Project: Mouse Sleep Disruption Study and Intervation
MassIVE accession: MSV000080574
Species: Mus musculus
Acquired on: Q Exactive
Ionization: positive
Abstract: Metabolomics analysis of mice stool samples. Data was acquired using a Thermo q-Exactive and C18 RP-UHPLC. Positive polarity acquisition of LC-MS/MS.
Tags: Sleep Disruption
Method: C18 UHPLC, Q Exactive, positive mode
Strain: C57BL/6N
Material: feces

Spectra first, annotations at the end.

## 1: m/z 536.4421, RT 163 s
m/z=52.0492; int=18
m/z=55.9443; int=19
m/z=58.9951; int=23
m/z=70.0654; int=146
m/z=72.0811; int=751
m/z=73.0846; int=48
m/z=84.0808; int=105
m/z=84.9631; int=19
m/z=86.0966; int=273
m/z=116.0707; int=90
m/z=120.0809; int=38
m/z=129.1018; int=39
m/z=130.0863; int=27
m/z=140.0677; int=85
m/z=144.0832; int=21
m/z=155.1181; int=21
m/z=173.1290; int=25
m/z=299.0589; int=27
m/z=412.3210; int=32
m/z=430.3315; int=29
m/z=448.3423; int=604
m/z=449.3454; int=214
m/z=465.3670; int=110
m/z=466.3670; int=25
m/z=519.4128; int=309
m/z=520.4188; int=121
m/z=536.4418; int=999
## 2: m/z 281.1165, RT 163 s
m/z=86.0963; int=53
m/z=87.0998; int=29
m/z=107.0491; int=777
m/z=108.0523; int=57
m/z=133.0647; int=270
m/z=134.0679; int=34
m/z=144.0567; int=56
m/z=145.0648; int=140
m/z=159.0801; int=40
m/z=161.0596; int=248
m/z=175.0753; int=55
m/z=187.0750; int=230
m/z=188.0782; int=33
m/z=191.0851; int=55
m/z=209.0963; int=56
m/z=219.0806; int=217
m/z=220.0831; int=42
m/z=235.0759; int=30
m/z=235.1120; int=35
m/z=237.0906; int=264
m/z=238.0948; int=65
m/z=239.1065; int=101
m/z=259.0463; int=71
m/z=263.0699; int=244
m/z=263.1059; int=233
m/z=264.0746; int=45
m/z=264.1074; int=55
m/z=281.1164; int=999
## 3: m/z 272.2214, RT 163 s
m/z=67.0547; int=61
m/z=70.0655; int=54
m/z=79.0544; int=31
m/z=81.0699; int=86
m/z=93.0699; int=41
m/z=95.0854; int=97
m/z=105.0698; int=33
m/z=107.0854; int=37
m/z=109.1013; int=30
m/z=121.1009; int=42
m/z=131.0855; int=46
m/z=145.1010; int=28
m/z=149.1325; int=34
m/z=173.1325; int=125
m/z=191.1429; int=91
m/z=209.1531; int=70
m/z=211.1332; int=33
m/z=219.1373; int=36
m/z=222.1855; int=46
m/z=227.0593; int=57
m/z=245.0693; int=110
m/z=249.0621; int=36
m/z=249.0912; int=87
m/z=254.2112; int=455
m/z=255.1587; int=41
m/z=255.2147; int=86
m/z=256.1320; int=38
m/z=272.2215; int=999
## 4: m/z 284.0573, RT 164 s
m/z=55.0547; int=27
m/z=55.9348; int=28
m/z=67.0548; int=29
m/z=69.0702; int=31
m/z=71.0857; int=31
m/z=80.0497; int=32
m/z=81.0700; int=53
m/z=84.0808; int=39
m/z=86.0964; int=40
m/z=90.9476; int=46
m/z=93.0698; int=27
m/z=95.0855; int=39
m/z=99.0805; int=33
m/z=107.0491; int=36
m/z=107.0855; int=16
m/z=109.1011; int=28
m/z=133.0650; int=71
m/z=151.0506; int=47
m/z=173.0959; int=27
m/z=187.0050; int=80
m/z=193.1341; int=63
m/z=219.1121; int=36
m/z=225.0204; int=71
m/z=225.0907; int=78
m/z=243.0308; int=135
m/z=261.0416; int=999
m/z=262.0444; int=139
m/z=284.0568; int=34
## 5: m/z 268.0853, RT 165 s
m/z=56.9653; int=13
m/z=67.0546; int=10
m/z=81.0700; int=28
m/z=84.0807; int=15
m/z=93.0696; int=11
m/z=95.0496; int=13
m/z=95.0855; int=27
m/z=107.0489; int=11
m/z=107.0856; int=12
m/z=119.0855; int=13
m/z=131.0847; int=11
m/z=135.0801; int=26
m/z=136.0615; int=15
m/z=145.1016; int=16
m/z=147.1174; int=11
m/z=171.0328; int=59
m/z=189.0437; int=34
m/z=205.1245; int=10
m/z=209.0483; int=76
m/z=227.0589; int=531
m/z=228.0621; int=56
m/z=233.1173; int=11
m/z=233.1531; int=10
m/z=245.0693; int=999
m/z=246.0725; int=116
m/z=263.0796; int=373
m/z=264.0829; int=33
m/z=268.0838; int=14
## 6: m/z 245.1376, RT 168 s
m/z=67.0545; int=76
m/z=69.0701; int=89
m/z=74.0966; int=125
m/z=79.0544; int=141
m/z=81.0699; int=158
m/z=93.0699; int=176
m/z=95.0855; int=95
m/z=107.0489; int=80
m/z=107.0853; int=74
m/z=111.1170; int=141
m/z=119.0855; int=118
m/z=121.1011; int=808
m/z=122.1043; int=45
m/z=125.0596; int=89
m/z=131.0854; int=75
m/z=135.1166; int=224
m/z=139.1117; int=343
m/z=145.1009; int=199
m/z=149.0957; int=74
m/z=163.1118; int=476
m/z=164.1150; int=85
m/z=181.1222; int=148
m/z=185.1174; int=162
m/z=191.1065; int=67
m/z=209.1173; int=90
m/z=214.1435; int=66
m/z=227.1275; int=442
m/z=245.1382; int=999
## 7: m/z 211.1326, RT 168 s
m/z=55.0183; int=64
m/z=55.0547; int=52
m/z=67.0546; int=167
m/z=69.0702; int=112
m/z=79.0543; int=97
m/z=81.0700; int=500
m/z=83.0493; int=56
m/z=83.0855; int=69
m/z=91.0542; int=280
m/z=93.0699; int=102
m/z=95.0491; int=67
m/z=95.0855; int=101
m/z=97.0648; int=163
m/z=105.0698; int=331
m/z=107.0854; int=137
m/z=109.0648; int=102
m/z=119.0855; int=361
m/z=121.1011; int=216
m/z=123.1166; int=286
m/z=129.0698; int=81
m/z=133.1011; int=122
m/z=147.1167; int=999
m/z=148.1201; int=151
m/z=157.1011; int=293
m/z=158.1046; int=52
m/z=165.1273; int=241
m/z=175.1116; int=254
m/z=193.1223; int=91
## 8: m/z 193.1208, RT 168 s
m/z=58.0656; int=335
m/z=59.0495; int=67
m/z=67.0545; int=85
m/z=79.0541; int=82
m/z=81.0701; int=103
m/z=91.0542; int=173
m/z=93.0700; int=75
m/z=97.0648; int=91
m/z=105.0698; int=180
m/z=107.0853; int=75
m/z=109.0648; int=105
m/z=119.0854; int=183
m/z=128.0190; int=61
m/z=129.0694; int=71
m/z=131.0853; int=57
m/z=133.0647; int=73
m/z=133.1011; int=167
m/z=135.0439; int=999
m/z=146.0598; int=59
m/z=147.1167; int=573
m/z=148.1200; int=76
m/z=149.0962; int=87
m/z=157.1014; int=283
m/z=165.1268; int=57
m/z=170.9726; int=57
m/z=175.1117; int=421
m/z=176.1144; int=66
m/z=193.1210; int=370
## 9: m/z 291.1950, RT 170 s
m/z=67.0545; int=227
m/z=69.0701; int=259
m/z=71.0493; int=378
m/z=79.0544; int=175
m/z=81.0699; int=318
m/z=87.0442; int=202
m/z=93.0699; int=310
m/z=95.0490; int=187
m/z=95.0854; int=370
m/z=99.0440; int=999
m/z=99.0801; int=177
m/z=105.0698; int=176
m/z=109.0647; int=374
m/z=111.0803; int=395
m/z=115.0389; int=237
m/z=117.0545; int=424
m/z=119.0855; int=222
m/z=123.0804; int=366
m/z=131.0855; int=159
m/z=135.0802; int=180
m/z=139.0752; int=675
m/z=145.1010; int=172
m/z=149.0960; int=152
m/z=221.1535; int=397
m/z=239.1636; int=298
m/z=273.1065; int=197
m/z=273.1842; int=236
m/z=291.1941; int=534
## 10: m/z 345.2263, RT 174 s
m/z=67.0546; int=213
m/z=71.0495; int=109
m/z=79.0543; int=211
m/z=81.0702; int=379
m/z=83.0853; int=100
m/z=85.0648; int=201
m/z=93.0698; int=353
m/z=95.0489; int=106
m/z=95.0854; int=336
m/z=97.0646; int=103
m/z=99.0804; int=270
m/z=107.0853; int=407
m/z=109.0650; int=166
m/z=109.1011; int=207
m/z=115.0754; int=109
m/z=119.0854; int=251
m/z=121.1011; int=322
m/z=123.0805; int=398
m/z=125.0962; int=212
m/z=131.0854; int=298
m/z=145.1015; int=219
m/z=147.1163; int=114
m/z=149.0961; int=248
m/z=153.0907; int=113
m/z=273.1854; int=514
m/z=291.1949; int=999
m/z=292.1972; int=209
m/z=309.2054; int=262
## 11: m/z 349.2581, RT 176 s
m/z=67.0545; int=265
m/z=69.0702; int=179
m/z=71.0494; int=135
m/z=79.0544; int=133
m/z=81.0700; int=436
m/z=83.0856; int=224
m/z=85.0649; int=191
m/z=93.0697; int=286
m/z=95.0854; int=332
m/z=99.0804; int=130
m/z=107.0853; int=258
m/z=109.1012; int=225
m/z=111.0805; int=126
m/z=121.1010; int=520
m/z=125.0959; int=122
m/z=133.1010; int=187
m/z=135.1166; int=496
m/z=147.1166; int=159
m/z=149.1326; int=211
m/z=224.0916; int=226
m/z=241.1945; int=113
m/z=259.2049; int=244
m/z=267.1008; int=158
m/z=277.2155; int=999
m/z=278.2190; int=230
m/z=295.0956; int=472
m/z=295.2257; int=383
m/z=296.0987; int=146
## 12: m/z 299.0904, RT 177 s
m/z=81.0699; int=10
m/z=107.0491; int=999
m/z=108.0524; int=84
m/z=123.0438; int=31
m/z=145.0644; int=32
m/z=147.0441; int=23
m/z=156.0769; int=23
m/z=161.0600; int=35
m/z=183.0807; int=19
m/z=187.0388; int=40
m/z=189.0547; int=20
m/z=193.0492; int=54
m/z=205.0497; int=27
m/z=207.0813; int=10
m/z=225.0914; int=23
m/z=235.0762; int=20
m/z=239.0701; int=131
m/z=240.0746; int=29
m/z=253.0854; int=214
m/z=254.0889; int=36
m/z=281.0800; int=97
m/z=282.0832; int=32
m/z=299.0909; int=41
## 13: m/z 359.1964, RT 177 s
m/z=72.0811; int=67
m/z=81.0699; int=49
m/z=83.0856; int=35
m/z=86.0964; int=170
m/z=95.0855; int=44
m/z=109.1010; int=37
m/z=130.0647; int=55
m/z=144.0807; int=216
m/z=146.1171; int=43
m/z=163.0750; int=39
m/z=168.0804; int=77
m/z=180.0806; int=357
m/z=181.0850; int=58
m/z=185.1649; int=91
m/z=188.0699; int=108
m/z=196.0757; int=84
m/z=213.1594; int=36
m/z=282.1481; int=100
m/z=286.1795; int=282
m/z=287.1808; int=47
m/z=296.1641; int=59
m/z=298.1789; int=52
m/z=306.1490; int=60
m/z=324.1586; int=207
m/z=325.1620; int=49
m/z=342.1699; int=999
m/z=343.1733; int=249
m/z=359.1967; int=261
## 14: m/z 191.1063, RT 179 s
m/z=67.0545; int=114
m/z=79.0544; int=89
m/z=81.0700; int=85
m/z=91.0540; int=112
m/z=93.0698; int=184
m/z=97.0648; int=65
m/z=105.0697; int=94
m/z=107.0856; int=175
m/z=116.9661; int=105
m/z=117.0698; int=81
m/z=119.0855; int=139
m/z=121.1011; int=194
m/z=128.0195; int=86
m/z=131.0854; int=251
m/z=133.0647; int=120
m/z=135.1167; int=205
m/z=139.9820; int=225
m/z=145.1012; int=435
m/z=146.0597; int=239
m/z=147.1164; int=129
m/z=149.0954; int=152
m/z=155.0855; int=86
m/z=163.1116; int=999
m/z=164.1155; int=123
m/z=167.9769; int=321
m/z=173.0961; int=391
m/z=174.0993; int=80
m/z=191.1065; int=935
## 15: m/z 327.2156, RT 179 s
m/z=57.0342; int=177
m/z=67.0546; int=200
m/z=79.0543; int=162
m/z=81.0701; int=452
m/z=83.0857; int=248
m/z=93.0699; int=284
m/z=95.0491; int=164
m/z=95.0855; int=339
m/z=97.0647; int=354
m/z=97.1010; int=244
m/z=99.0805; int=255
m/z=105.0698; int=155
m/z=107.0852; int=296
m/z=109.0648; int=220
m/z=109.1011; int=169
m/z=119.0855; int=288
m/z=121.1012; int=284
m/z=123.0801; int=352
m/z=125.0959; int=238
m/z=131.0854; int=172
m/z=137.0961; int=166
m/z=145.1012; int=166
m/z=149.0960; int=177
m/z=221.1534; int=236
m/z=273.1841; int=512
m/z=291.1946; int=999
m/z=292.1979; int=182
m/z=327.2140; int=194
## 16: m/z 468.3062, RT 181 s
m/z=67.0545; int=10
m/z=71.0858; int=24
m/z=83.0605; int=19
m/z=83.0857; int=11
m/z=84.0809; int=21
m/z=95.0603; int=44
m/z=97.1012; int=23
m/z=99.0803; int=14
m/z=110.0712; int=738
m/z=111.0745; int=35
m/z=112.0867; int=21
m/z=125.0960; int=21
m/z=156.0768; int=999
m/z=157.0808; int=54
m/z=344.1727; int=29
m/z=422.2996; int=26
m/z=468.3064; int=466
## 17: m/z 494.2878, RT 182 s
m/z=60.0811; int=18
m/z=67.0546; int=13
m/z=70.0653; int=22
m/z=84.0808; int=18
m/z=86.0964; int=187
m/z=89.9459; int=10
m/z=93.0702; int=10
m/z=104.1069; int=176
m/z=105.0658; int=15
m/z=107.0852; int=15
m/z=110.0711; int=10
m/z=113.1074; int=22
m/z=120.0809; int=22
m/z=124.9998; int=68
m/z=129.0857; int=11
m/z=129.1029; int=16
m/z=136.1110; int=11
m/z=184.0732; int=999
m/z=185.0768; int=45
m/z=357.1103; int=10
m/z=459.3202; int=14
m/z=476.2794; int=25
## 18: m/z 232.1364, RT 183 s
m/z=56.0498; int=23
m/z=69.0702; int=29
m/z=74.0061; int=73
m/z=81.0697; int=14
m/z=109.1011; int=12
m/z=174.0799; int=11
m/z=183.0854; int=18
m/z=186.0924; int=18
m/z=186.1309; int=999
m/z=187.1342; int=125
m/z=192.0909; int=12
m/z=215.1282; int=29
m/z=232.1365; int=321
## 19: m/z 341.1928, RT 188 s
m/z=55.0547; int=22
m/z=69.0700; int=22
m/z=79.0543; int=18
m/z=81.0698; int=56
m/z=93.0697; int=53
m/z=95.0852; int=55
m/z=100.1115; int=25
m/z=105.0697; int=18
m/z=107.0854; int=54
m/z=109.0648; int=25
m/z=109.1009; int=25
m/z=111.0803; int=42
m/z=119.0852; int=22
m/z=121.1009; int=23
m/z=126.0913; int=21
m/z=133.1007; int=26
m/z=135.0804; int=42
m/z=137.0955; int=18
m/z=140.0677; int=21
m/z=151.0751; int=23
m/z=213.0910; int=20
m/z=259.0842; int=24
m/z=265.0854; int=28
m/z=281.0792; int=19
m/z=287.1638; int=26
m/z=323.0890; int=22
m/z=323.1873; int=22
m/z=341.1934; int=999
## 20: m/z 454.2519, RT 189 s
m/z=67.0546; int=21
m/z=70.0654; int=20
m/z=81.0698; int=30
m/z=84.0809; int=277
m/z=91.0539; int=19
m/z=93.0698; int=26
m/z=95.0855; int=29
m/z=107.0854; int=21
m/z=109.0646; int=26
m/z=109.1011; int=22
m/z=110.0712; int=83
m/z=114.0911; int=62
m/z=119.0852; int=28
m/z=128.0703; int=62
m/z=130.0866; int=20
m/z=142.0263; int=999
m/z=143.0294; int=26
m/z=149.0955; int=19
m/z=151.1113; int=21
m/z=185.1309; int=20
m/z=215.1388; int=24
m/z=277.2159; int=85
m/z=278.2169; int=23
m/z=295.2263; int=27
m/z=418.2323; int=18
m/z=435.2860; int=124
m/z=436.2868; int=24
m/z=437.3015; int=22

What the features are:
1 (536.4421): C31H58N3O4+; most likely C31H57N3O4 as [M+H]+. No structure assigned. (p = 0.96).
Candidates for C31H57N3O4 [M+H]+, with the chance of each: CC(CCC(=O)NCCCNCCCCN)C1CCC2C3C(O)C(O)C4CC(O)CCC4(C)C3CCC12C (in silico) 9%; Spermidine-CA, CC(CCC(=O)NCCCNCCCCN)C1CCC2C3C(O)CC4CC(O)CCC4(C)C3CC(O)C12C (in silico) 3%; not listed 88%
Peak assignments: m/z 70.0654 C4H8N+; m/z 72.0811 C4H10N+; m/z 84.0808 C5H10N+; m/z 86.0966 C5H12N+; m/z 116.0707 C5H10NO2+; m/z 120.0809 C8H10N+; m/z 129.1018 C6H13N2O+; m/z 448.3423 C27H46NO4+ (loss of C4H12N2); m/z 465.3670 C27H49N2O4+ (loss of C4H9N); m/z 519.4128 C31H55N2O4+ (loss of NH3); m/z 536.4418 C31H58N3O4+ (precursor)
2 (281.1165): The ion is C18H17O3+.
Peak assignments: m/z 107.0491 C7H7O+; m/z 133.0647 C9H9O+; m/z 145.0648 C10H9O+; m/z 159.0801 C11H11O+; m/z 161.0596 C10H9O2+; m/z 175.0753 C11H11O2+; m/z 187.0750 C12H11O2+ (loss of C6H6O); m/z 191.0851 C15H11+ (loss of C3H6O3); m/z 209.0963 C15H13O+ (loss of C3H4O2); m/z 219.0806 C16H11O+ (loss of C2H6O2); m/z 235.1120 C17H15O+ (loss of CH2O2); m/z 237.0906 C16H13O2+ (loss of C2H4O); m/z 239.1065 C16H15O2+ (loss of C2H2O); m/z 263.1059 C18H15O2+ (loss of H2O); m/z 281.1164 C18H17O3+ (precursor)
3 (272.2214): C15H30NO3+; most likely C15H29NO3 as [M+H]+. No structure assigned. (p = 0.94).
Candidates for C15H29NO3 [M+H]+, with the chance of each: COC(=O)CCCCCCCC1CCC(O)C(C)N1 40%; not listed 60%
Peak assignments: m/z 67.0547 C5H7+; m/z 70.0655 C4H8N+; m/z 79.0544 C6H7+; m/z 81.0699 C6H9+; m/z 93.0699 C7H9+; m/z 95.0854 C7H11+; m/z 105.0698 C8H9+; m/z 107.0854 C8H11+; m/z 109.1013 C8H13+; m/z 121.1009 C9H13+; m/z 131.0855 C10H11+; m/z 145.1010 C11H13+; m/z 149.1325 C11H17+; m/z 173.1325 C13H17+ (loss of C2H13NO3); m/z 191.1429 C13H19O+ (loss of C2H11NO2); m/z 209.1531 C13H21O2+ (loss of C2H9NO); m/z 222.1855 C14H24NO+ (loss of CH6O2); m/z 254.2112 C15H28NO2+ (loss of H2O); m/z 272.2215 C15H30NO3+ (precursor)
4 (284.0573): Unknown.
5 (268.0853): Unknown.
6 (245.1376): C12H21O5+; most likely C12H20O5 as [M+H]+. No structure assigned.
Candidates for C12H20O5 [M+H]+, with the chance of each: Pandangolide 1a, CC1CCCCCC(O)C(=O)C(O)CC(=O)O1 9%; 6-[5-(carboxymethyl)oxolan-2-yl]hexanoic acid, O=C(O)CCCCCC1CCC(CC(=O)O)O1 5%; O=C(O)CCCCCCCC1OC(=O)CC1O 3%; not listed 83%
Peak assignments: m/z 67.0545 C5H7+; m/z 69.0701 C5H9+; m/z 79.0544 C6H7+; m/z 81.0699 C6H9+; m/z 93.0699 C7H9+; m/z 95.0855 C7H11+; m/z 107.0489 C7H7O+; m/z 107.0853 C8H11+; m/z 111.1170 C8H15+; m/z 119.0855 C9H11+; m/z 121.1011 C9H13+; m/z 125.0596 C7H9O2+; m/z 131.0854 C10H11+; m/z 135.1166 C10H15+; m/z 139.1117 C9H15O+; m/z 145.1009 C11H13+; m/z 149.0957 C10H13O+ (loss of C2H8O4); m/z 163.1118 C11H15O+ (loss of CH6O4); m/z 181.1222 C11H17O2+ (loss of CH2O2 + H2O); m/z 185.1174 C10H17O3+ (loss of C2H4O2); m/z 191.1065 C12H15O2+ (loss of 3 H2O); m/z 209.1173 C12H17O3+ (loss of 2 H2O); m/z 227.1275 C12H19O4+ (loss of H2O); m/z 245.1382 C12H21O5+ (precursor)
7 (211.1326): The ion is C12H19O3+. (p = 1.00).
Peak assignments: m/z 55.0183 C3H3O+; m/z 55.0547 C4H7+; m/z 67.0546 C5H7+; m/z 69.0702 C5H9+; m/z 79.0543 C6H7+; m/z 81.0700 C6H9+; m/z 83.0493 C5H7O+; m/z 83.0855 C6H11+; m/z 91.0542 C7H7+; m/z 93.0699 C7H9+; m/z 95.0491 C6H7O+; m/z 95.0855 C7H11+; m/z 97.0648 C6H9O+; m/z 105.0698 C8H9+; m/z 107.0854 C8H11+; m/z 109.0648 C7H9O+; m/z 119.0855 C9H11+ (loss of C3H8O3); m/z 121.1011 C9H13+ (loss of C3H6O3); m/z 123.1166 C9H15+ (loss of C3H4O3); m/z 129.0698 C10H9+ (loss of C2H10O3); m/z 133.1011 C10H13+ (loss of C2H6O3); m/z 147.1167 C11H15+ (loss of CH2O2 + H2O); m/z 157.1011 C12H13+ (loss of 3 H2O); m/z 165.1273 C11H17O+ (loss of CH2O2); m/z 175.1116 C12H15O+ (loss of 2 H2O); m/z 193.1223 C12H17O2+ (loss of H2O)
8 (193.1208): The ion is C12H17O2+. (p = 1.00).
Peak assignments: m/z 59.0495 C3H7O+; m/z 67.0545 C5H7+; m/z 79.0541 C6H7+; m/z 81.0701 C6H9+; m/z 91.0542 C7H7+; m/z 93.0700 C7H9+; m/z 97.0648 C6H9O+ (loss of C6H8O); m/z 105.0698 C8H9+ (loss of C4H8O2); m/z 107.0853 C8H11+ (loss of C4H6O2); m/z 109.0648 C7H9O+ (loss of C5H8O); m/z 119.0854 C9H11+ (loss of C3H6O2); m/z 129.0694 C10H9+ (loss of C2H8O2); m/z 131.0853 C10H11+ (loss of C2H6O2); m/z 133.0647 C9H9O+ (loss of C3H8O); m/z 133.1011 C10H13+ (loss of C2H4O2); m/z 135.0439 C8H7O2+ (loss of C4H10); m/z 147.1167 C11H15+ (loss of CH2O2); m/z 149.0962 C10H13O+ (loss of C2H4O); m/z 157.1014 C12H13+ (loss of 2 H2O); m/z 165.1268 C11H17O+ (loss of CO); m/z 175.1117 C12H15O+ (loss of H2O); m/z 193.1210 C12H17O2+ (precursor)
9 (291.1950): The ion is C18H27O3+. Possibly an in-source product of 10.
Peak assignments: m/z 67.0545 C5H7+; m/z 69.0701 C5H9+; m/z 71.0493 C4H7O+; m/z 79.0544 C6H7+; m/z 81.0699 C6H9+; m/z 87.0442 C4H7O2+; m/z 93.0699 C7H9+; m/z 95.0490 C6H7O+; m/z 95.0854 C7H11+; m/z 99.0440 C5H7O2+; m/z 99.0801 C6H11O+; m/z 105.0698 C8H9+; m/z 109.0647 C7H9O+; m/z 111.0803 C7H11O+; m/z 115.0389 C5H7O3+; m/z 117.0545 C5H9O3+; m/z 119.0855 C9H11+; m/z 123.0804 C8H11O+; m/z 131.0855 C10H11+; m/z 135.0802 C9H11O+; m/z 139.0752 C8H11O2+; m/z 145.1010 C11H13+; m/z 149.0960 C10H13O+; m/z 221.1535 C14H21O2+ (loss of C4H6O); m/z 239.1636 C14H23O3+ (loss of C4H4); m/z 273.1842 C18H25O2+ (loss of H2O); m/z 291.1941 C18H27O3+ (precursor)
10 (345.2263): The ion is C18H33O6+. Another ion of the same compound would help confirm this.
Peak assignments: m/z 67.0546 C5H7+; m/z 71.0495 C4H7O+; m/z 79.0543 C6H7+; m/z 81.0702 C6H9+; m/z 83.0853 C6H11+; m/z 85.0648 C5H9O+; m/z 93.0698 C7H9+; m/z 95.0489 C6H7O+; m/z 95.0854 C7H11+; m/z 97.0646 C6H9O+; m/z 99.0804 C6H11O+; m/z 107.0853 C8H11+; m/z 109.0650 C7H9O+; m/z 109.1011 C8H13+; m/z 115.0754 C6H11O2+; m/z 119.0854 C9H11+; m/z 121.1011 C9H13+; m/z 123.0805 C8H11O+; m/z 125.0962 C8H13O+; m/z 131.0854 C10H11+; m/z 145.1015 C11H13+; m/z 147.1163 C11H15+; m/z 149.0961 C10H13O+; m/z 153.0907 C9H13O2+; m/z 273.1854 C18H25O2+ (loss of H8O4); m/z 291.1949 C18H27O3+ (loss of 3 H2O); m/z 309.2054 C18H29O4+ (loss of 2 H2O)
11 (349.2581): C18H37O6+; most likely C18H36O6 as [M+H]+. No structure assigned. Class: Fatty Acyls.
Candidates for C18H36O6 [M+H]+, with the chance of each: 9,10,12,13-Tetrahydroxyoctadecanoic acid, CCCCCC(O)C(O)CC(O)C(O)CCCCCCCC(=O)O 19%; O=C(O)CCCCCCCC(O)CCC(O)C(O)CCCCCO (in silico) 5%; not listed 76%
Peak assignments: m/z 67.0545 C5H7+; m/z 69.0702 C5H9+; m/z 71.0494 C4H7O+; m/z 79.0544 C6H7+; m/z 81.0700 C6H9+; m/z 83.0856 C6H11+; m/z 85.0649 C5H9O+; m/z 93.0697 C7H9+; m/z 95.0854 C7H11+; m/z 99.0804 C6H11O+; m/z 107.0853 C8H11+; m/z 109.1012 C8H13+; m/z 111.0805 C7H11O+; m/z 121.1010 C9H13+; m/z 125.0959 C8H13O+; m/z 133.1010 C10H13+; m/z 135.1166 C10H15+; m/z 147.1166 C11H15+; m/z 149.1326 C11H17+; m/z 259.2049 C18H27O+ (loss of H10O5); m/z 277.2155 C18H29O2+ (loss of H8O4); m/z 295.2257 C18H31O3+ (loss of 3 H2O)
12 (299.0904): The ion is C17H15O5+. (p = 1.00).
Peak assignments: m/z 107.0491 C7H7O+; m/z 187.0388 C11H7O3+; m/z 193.0492 C10H9O4+; m/z 239.0701 C15H11O3+ (loss of C2H4O2); m/z 253.0854 C16H13O3+ (loss of CH2O2); m/z 281.0800 C17H13O4+ (loss of H2O); m/z 299.0909 C17H15O5+ (precursor)
13 (359.1964): C20H27N2O4+; most likely C20H26N2O4 as [M+H]+. No structure assigned.
Candidates for C20H26N2O4 [M+H]+, with the chance of each: O=C(O)CCCCCCCC1NC(C(=O)O)Cc2c1[nH]c1ccccc21 (in silico) 17%; not listed 83%
Peak assignments: m/z 72.0811 C4H10N+; m/z 81.0699 C6H9+; m/z 86.0964 C5H12N+; m/z 95.0855 C7H11+; m/z 130.0647 C9H8N+; m/z 144.0807 C10H10N+; m/z 146.1171 C7H16NO2+; m/z 168.0804 C12H10N+; m/z 180.0806 C13H10N+; m/z 185.1649 C10H21N2O+; m/z 188.0699 C11H10NO2+; m/z 196.0757 C13H10NO+; m/z 282.1481 C18H20NO2+ (loss of C2H7NO2); m/z 286.1795 C18H24NO2+ (loss of C2H3NO2); m/z 296.1641 C19H22NO2+ (loss of CH5NO2); m/z 298.1789 C19H24NO2+ (loss of CH3NO2); m/z 306.1490 C20H20NO2+ (loss of 2 H2O + NH3); m/z 324.1586 C20H22NO3+ (loss of H2O + NH3); m/z 342.1699 C20H24NO4+ (loss of NH3); m/z 359.1967 C20H27N2O4+ (precursor)
14 (191.1063): The ion is C12H15O2+.
Peak assignments: m/z 67.0545 C5H7+; m/z 79.0544 C6H7+; m/z 81.0700 C6H9+; m/z 91.0540 C7H7+; m/z 93.0698 C7H9+ (loss of C5H6O2); m/z 97.0648 C6H9O+ (loss of C6H6O); m/z 105.0697 C8H9+ (loss of C4H6O2); m/z 107.0856 C8H11+ (loss of C4H4O2); m/z 117.0698 C9H9+ (loss of C3H6O2); m/z 119.0855 C9H11+ (loss of C3H4O2); m/z 121.1011 C9H13+ (loss of C3H2O2); m/z 131.0854 C10H11+ (loss of C2H4O2); m/z 133.0647 C9H9O+ (loss of C3H6O); m/z 135.1167 C10H15+ (loss of C2O2); m/z 145.1012 C11H13+ (loss of CH2O2); m/z 147.1164 C11H15+ (loss of CO2); m/z 149.0954 C10H13O+ (loss of C2H2O); m/z 155.0855 C12H11+ (loss of 2 H2O); m/z 163.1116 C11H15O+ (loss of CO); m/z 173.0961 C12H13O+ (loss of H2O); m/z 191.1065 C12H15O2+ (precursor)
15 (327.2156): The ion is C18H31O5+. (p = 1.00).
Peak assignments: m/z 57.0342 C3H5O+; m/z 67.0546 C5H7+; m/z 79.0543 C6H7+; m/z 81.0701 C6H9+; m/z 83.0857 C6H11+; m/z 93.0699 C7H9+; m/z 95.0491 C6H7O+; m/z 95.0855 C7H11+; m/z 97.0647 C6H9O+; m/z 97.1010 C7H13+; m/z 99.0805 C6H11O+; m/z 105.0698 C8H9+; m/z 107.0852 C8H11+; m/z 109.0648 C7H9O+; m/z 109.1011 C8H13+; m/z 119.0855 C9H11+; m/z 121.1012 C9H13+; m/z 123.0801 C8H11O+; m/z 125.0959 C8H13O+; m/z 131.0854 C10H11+; m/z 137.0961 C9H13O+; m/z 145.1012 C11H13+; m/z 149.0960 C10H13O+; m/z 221.1534 C14H21O2+; m/z 273.1841 C18H25O2+ (loss of 3 H2O); m/z 291.1946 C18H27O3+ (loss of 2 H2O); m/z 327.2140 C18H31O5+ (precursor)
16 (468.3062): The ion is C24H42N3O6+. (p = 1.00).
Peak assignments: m/z 95.0603 C5H7N2+; m/z 110.0712 C5H8N3+; m/z 156.0768 C6H10N3O2+; m/z 468.3064 C24H42N3O6+ (precursor)
17 (494.2878): Level 3: related to PC 16:0, with -CH4 (-16.0313 Da). (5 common, 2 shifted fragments) So [M+H]+ of C23H44NO8P. The formula is firmer than the structure.
Peak assignments: m/z 67.0546 C5H7+; m/z 70.0653 C4H8N+; m/z 86.0964 C5H12N+; m/z 104.1069 C5H14NO+; m/z 124.9998 C2H6O4P+; m/z 184.0732 C5H15NO4P+
18 (232.1364): C11H22NO2S+; most likely C11H21NO2S as [M+H]+. No structure assigned.
Candidates for C11H21NO2S [M+H]+, with the chance of each: 2-heptyl-1,3-thiazolidine-4-carboxylic acid, CCCCCCCC1NC(C(=O)O)CS1 35%; 2-hexyl-1,3-thiazinane-4-carboxylic acid, CCCCCCC1NC(C(=O)O)CCS1 3%; not listed 62%
Peak assignments: m/z 74.0061 C2H4NS+; m/z 186.1309 C10H20NS+ (loss of CH2O2); m/z 232.1365 C11H22NO2S+ (precursor)
19 (341.1928): C16H30NaO6+; most likely C16H30O6 as [M+Na]+. No structure assigned. Another ion of the same compound would help confirm this. (p = 0.93).
Peak assignments: m/z 55.0547 C4H7+; m/z 69.0700 C5H9+; m/z 79.0543 C6H7+; m/z 81.0698 C6H9+; m/z 93.0697 C7H9+; m/z 95.0852 C7H11+; m/z 105.0697 C8H9+; m/z 107.0854 C8H11+; m/z 109.0648 C7H9O+; m/z 109.1009 C8H13+; m/z 111.0803 C7H11O+; m/z 119.0852 C9H11+; m/z 121.1009 C9H13+; m/z 133.1007 C10H13+; m/z 135.0804 C9H11O+; m/z 137.0955 C9H13O+; m/z 151.0751 C9H11O2+; m/z 341.1934 C16H30NaO6+ (precursor)
20 (454.2519): Not annotated.
